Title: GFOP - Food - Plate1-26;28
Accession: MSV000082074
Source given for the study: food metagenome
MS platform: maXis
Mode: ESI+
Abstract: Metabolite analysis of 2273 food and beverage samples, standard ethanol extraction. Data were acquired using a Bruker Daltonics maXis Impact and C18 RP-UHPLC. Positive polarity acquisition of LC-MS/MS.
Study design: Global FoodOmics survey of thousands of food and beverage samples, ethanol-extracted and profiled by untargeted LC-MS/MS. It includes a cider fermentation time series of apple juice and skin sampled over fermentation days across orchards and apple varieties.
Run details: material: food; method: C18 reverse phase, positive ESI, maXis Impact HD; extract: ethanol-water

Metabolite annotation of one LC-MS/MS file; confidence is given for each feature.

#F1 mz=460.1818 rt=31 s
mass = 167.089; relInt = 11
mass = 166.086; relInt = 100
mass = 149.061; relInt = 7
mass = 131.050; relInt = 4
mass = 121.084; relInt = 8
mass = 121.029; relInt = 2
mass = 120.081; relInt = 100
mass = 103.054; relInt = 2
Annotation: Composition C20H30NO11+; not identified further.
Peak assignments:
- 120.081 C8H10N+
- 131.050 C9H7O+
- 149.061 C9H9O2+
- 166.086 C9H12NO2+

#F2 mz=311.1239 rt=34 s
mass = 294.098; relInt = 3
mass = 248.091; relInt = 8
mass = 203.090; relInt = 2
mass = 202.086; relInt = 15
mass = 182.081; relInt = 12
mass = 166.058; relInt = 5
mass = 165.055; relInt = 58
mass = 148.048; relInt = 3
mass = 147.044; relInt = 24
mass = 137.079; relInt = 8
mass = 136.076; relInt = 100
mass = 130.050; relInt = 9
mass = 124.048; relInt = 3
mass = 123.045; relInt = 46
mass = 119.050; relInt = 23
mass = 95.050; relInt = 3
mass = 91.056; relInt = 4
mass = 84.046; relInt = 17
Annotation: Neutral formula C14H18N2O6 ([M+H]+); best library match Glutamyltyrosine, SMILES NC(CCC(O)=NC(Cc1ccc(O)cc1)C(=O)O)C(=O)O.
Peak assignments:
- 119.050 C8H7O+
- 123.045 C7H7O2+
- 130.050 C5H8NO3+
- 136.076 C8H10NO+ tyrosine immonium
- 147.044 C9H7O2+
- 165.055 C9H9O3+ from *C(Cc1ccc(O)cc1)C(=O)O
- 182.081 C9H12NO3+
- 202.086 C12H12NO2+
- 248.091 C13H14NO4+ loss of CH5NO2
- 294.098 C14H16NO6+ loss of NH3

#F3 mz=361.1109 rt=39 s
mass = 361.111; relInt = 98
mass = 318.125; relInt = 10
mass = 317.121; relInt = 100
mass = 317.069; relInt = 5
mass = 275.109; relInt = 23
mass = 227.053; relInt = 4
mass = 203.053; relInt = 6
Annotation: Ion C13H22NaO10+, likely [M+Na]+ of C13H22O10; structure open.
Peak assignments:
- 203.053 C6H12NaO6+
- 227.053 C8H12NaO6+
- 317.121 C12H22NaO8+ loss of CO2
- 361.111 C13H22NaO10+ precursor

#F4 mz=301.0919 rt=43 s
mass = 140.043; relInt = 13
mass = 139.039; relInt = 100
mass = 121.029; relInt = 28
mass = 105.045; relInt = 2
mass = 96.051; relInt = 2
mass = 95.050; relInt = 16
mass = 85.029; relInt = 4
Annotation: Ion C13H17O8+, likely [M+H]+ of C13H16O8; structure open.
Possible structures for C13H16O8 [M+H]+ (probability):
- 0.10 Benzoic acid + 1O, O-Hex, O=C(O)c1ccc(OC2OC(CO)C(O)C(O)C2O)cc1
- 0.09 1-(4-Hydroxybenzoyl)glucose, O=C(OC1OC(CO)C(O)C(O)C1O)c1ccc(O)cc1
- 0.81 other
Peak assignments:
- 95.050 C6H7O+
- 121.029 C7H5O2+
- 139.039 C7H7O3+

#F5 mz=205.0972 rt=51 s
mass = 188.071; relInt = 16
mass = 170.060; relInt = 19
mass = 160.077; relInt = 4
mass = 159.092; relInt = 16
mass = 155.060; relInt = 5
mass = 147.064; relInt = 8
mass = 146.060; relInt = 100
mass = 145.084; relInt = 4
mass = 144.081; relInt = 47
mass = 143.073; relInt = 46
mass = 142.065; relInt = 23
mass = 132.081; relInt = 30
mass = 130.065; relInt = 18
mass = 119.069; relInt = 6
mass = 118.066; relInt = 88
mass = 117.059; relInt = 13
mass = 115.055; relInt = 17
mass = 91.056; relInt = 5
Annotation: Level 2: Tryptophan | C11H12N2O2 | [M+H]+ | NC(Cc1c[nH]c2ccccc12)C(=O)O.
Peak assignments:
- 115.055 C9H7+ loss of C2H6N2O2
- 118.066 C8H8N+ from *c1c[nH]c2ccccc12
- 130.065 C9H8N+ indolylmethyl (quinolinium)
- 132.081 C9H10N+ from *Cc1c[nH]c2ccccc12
- 142.065 C10H8N+ loss of CH5NO2
- 143.073 C10H9N+•
- 144.081 C10H10N+ loss of CH3NO2
- 146.060 C9H8NO+ loss of C2H5NO
- 159.092 C10H11N2+ tryptophan immonium
- 170.060 C11H8NO+ loss of H2O + NH3
- 188.071 C11H10NO2+ loss of NH3

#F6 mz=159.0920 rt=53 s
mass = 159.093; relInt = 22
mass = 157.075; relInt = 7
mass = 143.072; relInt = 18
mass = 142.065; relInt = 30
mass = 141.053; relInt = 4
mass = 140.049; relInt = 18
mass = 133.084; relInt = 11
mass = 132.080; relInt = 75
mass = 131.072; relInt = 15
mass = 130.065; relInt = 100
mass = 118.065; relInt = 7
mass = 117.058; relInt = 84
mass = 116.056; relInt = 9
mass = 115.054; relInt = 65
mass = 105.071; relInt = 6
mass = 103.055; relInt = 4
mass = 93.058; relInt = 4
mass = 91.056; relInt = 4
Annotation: Ion C10H11N2+, likely [M+H]+ of C10H10N2; structure open. Class: Indoles and derivatives.
Possible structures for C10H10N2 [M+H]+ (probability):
- 0.39 1,2,3,4-tetrahydropyrrolo[2,3-b]indole, c1ccc2c3c([nH]c2c1)NCC3
- 0.10 3-(aziridin-2-yl)-1H-indole, c1ccc2c(C3CN3)c[nH]c2c1
- 0.06 2-(1H-indol-3-yl)ethanimine, N=CCc1c[nH]c2ccccc12
- 0.45 other
Peak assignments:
- 103.055 C8H7+ loss of C2H4N2
- 105.071 C8H9+ loss of C2H2N2
- 115.054 C9H7+ loss of CH4N2
- 117.058 C8H7N+•
- 118.065 C8H8N+ loss of C2H3N
- 130.065 C9H8N+ loss of CH3N
- 132.080 C9H10N+ loss of HCN
- 142.065 C10H8N+ loss of NH3
- 159.093 C10H11N2+ precursor

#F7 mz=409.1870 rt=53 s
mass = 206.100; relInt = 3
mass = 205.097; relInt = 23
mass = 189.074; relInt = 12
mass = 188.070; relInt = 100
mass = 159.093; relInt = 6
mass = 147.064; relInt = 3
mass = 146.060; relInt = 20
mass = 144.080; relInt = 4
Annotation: Composition C22H25N4O4+; not identified further. Class: Indoles and derivatives.
Possible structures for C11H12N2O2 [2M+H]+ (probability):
- 0.30 Tryptophan, NC(Cc1c[nH]c2ccccc12)C(=O)O
- 0.70 other
Peak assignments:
- 144.080 C10H10N+
- 146.060 C9H8NO+
- 159.093 C10H11N2+
- 188.070 C11H10NO2+
- 205.097 C11H13N2O2+

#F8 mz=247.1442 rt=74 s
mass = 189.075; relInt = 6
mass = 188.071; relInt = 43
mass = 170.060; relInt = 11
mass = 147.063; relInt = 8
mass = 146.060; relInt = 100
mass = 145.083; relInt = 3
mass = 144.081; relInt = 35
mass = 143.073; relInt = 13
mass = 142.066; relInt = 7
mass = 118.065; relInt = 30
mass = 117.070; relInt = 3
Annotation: Composition C14H19N2O2+; not identified further.
Peak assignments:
- 118.065 C8H8N+
- 143.073 C10H9N+•
- 144.081 C10H10N+
- 146.060 C9H8NO+
- 170.060 C11H8NO+ loss of C3H11NO
- 188.071 C11H10NO2+ loss of C3H9N

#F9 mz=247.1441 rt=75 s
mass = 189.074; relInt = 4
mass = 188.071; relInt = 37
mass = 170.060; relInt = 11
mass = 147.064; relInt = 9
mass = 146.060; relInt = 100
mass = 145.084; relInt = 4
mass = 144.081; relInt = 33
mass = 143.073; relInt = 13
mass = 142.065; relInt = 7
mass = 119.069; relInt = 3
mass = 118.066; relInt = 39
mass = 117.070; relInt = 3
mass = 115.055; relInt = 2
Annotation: Composition C14H19N2O2+; not identified further.
Peak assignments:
- 118.066 C8H8N+
- 142.065 C10H8N+
- 143.073 C10H9N+•
- 144.081 C10H10N+
- 146.060 C9H8NO+
- 170.060 C11H8NO+ loss of C3H11NO
- 188.071 C11H10NO2+ loss of C3H9N

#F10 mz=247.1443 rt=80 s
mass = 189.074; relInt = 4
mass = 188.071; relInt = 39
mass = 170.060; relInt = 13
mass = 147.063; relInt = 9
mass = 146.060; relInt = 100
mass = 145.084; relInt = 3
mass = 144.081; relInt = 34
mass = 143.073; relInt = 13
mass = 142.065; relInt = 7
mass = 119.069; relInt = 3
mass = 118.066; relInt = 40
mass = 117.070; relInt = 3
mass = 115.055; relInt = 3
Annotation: Composition C14H19N2O2+; not identified further.
Peak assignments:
- 118.066 C8H8N+
- 142.065 C10H8N+
- 143.073 C10H9N+•
- 144.081 C10H10N+
- 146.060 C9H8NO+
- 170.060 C11H8NO+ loss of C3H11NO
- 188.071 C11H10NO2+ loss of C3H9N

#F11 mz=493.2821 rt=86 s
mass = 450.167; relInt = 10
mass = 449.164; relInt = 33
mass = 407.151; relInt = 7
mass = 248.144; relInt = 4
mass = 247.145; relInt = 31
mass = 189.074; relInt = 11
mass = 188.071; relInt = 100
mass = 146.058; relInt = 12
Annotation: Composition C28H37N4O4+; not identified further.
Possible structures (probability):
- 0.30 Hypaphorine, C[N+](C)(C)C(Cc1c[nH]c2ccccc12)C(=O)O as [2M+H]+
- 0.20 3-(1H-indol-3-yl)-2-(propylamino)propanoic acid, CCCNC(Cc1c[nH]c2ccccc12)C(=O)O as [2M+H]+
- 0.08 3-(1H-indol-3-yl)-2-(propan-2-ylamino)propanoic acid, CC(C)NC(Cc1c[nH]c2ccccc12)C(=O)O as [2M+H]+
- 0.03 3-(1H-indol-3-yl)-3-(propan-2-ylamino)propanoic acid, CC(C)NC(CC(=O)O)c1c[nH]c2ccccc12 as [2M+H]+
- 0.39 other
Peak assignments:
- 188.071 C11H10NO2+
- 247.145 C14H19N2O2+
- 248.144 C18H18N+

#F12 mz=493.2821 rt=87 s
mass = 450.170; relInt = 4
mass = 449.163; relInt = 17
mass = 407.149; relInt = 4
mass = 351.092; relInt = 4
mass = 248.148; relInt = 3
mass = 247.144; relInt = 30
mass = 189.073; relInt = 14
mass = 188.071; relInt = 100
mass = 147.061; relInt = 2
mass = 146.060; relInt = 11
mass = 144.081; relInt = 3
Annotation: Composition C28H37N4O4+; not identified further.
Possible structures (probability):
- 0.30 Hypaphorine, C[N+](C)(C)C(Cc1c[nH]c2ccccc12)C(=O)O as [2M+H]+
- 0.20 3-(1H-indol-3-yl)-2-(propylamino)propanoic acid, CCCNC(Cc1c[nH]c2ccccc12)C(=O)O as [2M+H]+
- 0.08 3-(1H-indol-3-yl)-2-(propan-2-ylamino)propanoic acid, CC(C)NC(Cc1c[nH]c2ccccc12)C(=O)O as [2M+H]+
- 0.03 3-(1H-indol-3-yl)-3-(propan-2-ylamino)propanoic acid, CC(C)NC(CC(=O)O)c1c[nH]c2ccccc12 as [2M+H]+
- 0.39 other
Peak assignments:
- 146.060 C9H8NO+
- 188.071 C11H10NO2+
- 247.144 C14H19N2O2+

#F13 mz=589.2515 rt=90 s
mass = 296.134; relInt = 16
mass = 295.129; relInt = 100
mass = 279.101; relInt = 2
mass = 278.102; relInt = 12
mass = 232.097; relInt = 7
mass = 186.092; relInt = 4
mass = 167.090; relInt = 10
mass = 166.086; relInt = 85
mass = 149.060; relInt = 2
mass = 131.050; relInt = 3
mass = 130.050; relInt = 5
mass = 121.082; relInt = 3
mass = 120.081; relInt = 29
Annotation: Composition C28H37N4O10+; not identified further.
Peak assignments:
- 120.081 C8H10N+
- 130.050 C5H8NO3+
- 166.086 C9H12NO2+
- 232.097 C13H14NO3+
- 278.102 C14H16NO5+
- 295.129 C14H19N2O5+

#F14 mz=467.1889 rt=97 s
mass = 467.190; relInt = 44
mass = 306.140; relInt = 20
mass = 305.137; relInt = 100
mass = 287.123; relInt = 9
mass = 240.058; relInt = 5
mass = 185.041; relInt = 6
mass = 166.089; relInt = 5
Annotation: Ion C21H32NaO10+, likely [M+Na]+ of C21H32O10; structure open.
Peak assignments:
- 305.137 C15H22NaO5+
- 467.190 C21H32NaO10+ precursor

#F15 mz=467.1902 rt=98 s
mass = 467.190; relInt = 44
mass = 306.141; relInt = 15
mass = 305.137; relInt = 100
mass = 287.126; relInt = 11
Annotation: Ion C21H32NaO10+, likely [M+Na]+ of C21H32O10; structure open.
Peak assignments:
- 287.126 C15H20NaO4+
- 305.137 C15H22NaO5+
- 467.190 C21H32NaO10+ precursor

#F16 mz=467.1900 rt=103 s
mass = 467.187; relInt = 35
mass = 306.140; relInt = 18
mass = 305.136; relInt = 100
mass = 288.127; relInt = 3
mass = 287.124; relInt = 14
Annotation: Ion C21H32NaO10+, likely [M+Na]+ of C21H32O10; structure open.
Peak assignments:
- 305.136 C15H22NaO5+
- 467.187 C21H32NaO10+ precursor

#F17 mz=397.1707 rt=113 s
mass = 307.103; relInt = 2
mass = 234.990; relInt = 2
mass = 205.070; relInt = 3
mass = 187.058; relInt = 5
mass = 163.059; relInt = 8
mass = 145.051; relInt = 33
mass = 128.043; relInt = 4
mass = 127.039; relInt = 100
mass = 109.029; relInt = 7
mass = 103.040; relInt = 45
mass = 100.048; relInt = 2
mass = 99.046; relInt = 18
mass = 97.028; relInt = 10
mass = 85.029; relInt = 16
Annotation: Ion C16H29O11+, likely [M+H]+ of C16H28O11; structure open.
Peak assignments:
- 85.029 C4H5O2+
- 97.028 C5H5O2+
- 103.040 C4H7O3+
- 109.029 C6H5O2+
- 127.039 C6H7O3+
- 145.051 C6H9O4+

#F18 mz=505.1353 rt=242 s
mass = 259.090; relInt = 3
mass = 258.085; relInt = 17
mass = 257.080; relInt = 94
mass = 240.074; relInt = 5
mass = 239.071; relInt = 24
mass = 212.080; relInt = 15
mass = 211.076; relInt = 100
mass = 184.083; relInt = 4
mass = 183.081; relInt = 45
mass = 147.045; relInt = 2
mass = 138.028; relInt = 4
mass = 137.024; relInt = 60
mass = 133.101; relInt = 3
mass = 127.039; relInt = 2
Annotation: Composition C24H25O12+; not identified further. Class: Flavonoids.
Peak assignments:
- 137.024 C7H5O3+
- 183.081 C13H11O+
- 211.076 C14H11O2+
- 239.071 C15H11O3+
- 257.080 C15H13O4+

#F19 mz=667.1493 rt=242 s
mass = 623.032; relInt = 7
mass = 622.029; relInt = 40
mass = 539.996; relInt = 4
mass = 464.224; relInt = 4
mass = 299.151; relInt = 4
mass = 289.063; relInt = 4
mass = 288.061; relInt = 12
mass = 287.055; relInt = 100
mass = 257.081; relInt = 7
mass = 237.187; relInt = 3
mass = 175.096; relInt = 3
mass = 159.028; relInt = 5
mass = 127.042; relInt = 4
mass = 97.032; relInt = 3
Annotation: Unknown.

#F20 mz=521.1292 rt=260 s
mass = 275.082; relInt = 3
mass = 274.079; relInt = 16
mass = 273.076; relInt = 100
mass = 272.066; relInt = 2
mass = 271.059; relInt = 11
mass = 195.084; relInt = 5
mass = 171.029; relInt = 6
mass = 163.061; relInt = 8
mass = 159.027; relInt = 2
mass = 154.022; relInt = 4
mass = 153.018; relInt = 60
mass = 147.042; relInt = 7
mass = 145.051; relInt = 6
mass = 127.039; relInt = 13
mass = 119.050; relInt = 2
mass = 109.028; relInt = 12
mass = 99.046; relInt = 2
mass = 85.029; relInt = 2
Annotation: Composition C24H25O13+; not identified further.
Peak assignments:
- 109.028 C6H5O2+
- 127.039 C6H7O3+
- 153.018 C7H5O4+
- 163.061 C6H11O5+
- 171.029 C7H7O5+
- 273.076 C15H13O5+

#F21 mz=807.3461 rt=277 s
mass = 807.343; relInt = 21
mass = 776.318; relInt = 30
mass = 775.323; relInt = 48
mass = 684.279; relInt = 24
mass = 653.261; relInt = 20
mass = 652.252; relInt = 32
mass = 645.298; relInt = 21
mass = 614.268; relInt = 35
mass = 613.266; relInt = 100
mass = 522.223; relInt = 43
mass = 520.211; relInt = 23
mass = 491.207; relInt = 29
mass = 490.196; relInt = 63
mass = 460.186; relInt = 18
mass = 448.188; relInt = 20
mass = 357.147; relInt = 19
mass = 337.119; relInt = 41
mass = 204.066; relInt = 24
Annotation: Ion C41H51N4O13+, likely [M+H]+ of C41H50N4O13; structure open.
Possible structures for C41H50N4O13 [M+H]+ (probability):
- 0.50 C=CC1=C(C)C(Cc2[nH]c(C3c4[nH]c(Cc5[nH]c(C=O)c(C)c5CCOC5OC(CO)C(O)C(O)C5O)c(C)c4C(=O)C3C(=O)OC)c(CCC(=O)O)c2C)NC1=O
- 0.50 other
Peak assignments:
- 204.066 C11H10NO3+
- 337.119 C19H17N2O4+
- 357.147 C22H19N3O2+•
- 448.188 C25H26N3O5+
- 460.186 C23H28N2O8+•
- 490.196 C24H30N2O9+•
- 491.207 C29H31O7+
- 522.223 C28H32N3O7+
- 652.252 C33H38N3O11+
- 653.261 C35H41O12+
- 807.343 C41H51N4O13+ precursor

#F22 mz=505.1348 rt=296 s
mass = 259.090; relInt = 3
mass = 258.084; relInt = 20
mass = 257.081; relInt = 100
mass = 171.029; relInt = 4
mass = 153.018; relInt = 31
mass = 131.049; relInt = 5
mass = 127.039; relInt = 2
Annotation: Composition C24H25O12+; not identified further.
Peak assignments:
- 131.049 C9H7O+
- 153.018 C7H5O4+
- 171.029 C7H7O5+
- 257.081 C15H13O4+

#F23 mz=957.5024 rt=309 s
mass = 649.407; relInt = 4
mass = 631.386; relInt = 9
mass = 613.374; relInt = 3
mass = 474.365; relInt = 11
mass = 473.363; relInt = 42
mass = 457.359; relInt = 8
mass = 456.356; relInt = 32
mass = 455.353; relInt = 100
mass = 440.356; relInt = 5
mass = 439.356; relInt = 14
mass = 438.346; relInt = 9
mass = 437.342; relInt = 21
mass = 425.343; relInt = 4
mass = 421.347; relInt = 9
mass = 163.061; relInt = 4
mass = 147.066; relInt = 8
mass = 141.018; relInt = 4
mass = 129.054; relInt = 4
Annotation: Ion C48H77O19+, likely [M+H]+ of C48H76O19; structure open.
Peak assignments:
- 129.054 C6H9O3+
- 147.066 C6H11O4+
- 163.061 C6H11O5+
- 421.347 C30H45O+
- 437.342 C30H45O2+
- 455.353 C30H47O3+
- 473.363 C30H49O4+
- 631.386 C36H55O9+

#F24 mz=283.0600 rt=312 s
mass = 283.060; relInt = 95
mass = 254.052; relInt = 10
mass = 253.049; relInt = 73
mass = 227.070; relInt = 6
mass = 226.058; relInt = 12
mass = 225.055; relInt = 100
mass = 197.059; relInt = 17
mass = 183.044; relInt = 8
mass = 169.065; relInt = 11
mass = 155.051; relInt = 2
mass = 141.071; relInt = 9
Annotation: Ion C16H11O5+, likely [M+H]+ of C16H10O5; structure open.
Possible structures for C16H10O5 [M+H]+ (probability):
- 0.21 Pseudobaptigenin, O=c1c(-c2ccc3c(c2)OCO3)coc2cc(O)ccc12
- 0.06 Dehydromaackiain, Oc1ccc2c(c1)OCc1c-2oc2cc3c(cc12)OCO3
- 0.73 other
Peak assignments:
- 169.065 C12H9O+
- 183.044 C12H7O2+
- 197.059 C13H9O2+ loss of C3H2O3
- 225.055 C14H9O3+ loss of C2H2O2
- 253.049 C15H9O4+ loss of CH2O
- 283.060 C16H11O5+ precursor

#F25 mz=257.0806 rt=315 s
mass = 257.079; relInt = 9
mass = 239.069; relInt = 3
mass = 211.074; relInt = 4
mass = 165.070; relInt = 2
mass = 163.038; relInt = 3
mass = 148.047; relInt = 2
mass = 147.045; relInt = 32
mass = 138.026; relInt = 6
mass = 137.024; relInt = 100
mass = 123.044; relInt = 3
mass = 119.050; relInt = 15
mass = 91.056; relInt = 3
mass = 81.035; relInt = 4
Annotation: Neutral formula C15H12O4 ([M+H]+); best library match isoliquiritigenin, SMILES O=C(C=Cc1ccc(O)cc1)c1ccc(O)cc1O. Alternative with the same formula: Liquiritigenin (O=C1CC(c2ccc(O)cc2)Oc2cc(O)ccc21).
Peak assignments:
- 119.050 C8H7O+
- 123.044 C7H7O2+
- 137.024 C7H5O3+
- 147.045 C9H7O2+
- 165.070 C13H9+ loss of C2H4O4
- 257.079 C15H13O4+ precursor

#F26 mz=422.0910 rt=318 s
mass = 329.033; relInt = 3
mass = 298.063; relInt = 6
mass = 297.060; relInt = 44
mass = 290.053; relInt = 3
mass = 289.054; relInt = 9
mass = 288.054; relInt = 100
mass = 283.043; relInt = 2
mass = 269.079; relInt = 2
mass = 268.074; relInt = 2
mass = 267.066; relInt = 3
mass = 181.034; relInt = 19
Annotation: Unknown.

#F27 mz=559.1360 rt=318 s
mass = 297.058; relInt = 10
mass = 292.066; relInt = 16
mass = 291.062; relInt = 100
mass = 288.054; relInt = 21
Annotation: Composition C32H24NaO8+; not identified further.
Peak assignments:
- 291.062 C16H12NaO4+

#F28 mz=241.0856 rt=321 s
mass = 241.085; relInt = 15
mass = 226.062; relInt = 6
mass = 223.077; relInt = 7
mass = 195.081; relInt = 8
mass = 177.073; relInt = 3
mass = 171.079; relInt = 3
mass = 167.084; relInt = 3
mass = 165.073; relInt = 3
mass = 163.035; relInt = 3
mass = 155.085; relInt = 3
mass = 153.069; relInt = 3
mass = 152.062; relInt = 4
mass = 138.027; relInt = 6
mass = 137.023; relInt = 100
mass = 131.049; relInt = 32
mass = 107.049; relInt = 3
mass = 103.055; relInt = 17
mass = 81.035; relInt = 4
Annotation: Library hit: 7-Hydroxyflavanone; C15H12O3; [M+H]+; O=C1CC(c2ccccc2)Oc2cc(O)ccc21. The spectrum does not separate it from 2',4'-Dihydroxychalcone (O=C(C=Cc1ccccc1)c1ccc(O)cc1O).
Peak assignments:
- 81.035 C5H5O+
- 103.055 C8H7+
- 107.049 C7H7O+
- 131.049 C9H7O+
- 137.023 C7H5O3+
- 195.081 C14H11O+ loss of CH2O2
- 241.085 C15H13O3+ precursor

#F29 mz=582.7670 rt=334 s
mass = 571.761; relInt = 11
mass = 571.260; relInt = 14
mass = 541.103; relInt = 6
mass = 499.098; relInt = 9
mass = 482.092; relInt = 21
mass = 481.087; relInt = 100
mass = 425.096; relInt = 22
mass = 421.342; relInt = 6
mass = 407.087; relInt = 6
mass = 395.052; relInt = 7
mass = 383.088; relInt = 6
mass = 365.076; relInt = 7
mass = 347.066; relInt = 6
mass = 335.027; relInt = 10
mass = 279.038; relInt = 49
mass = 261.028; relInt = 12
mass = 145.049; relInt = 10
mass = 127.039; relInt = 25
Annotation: No confident match or formula.
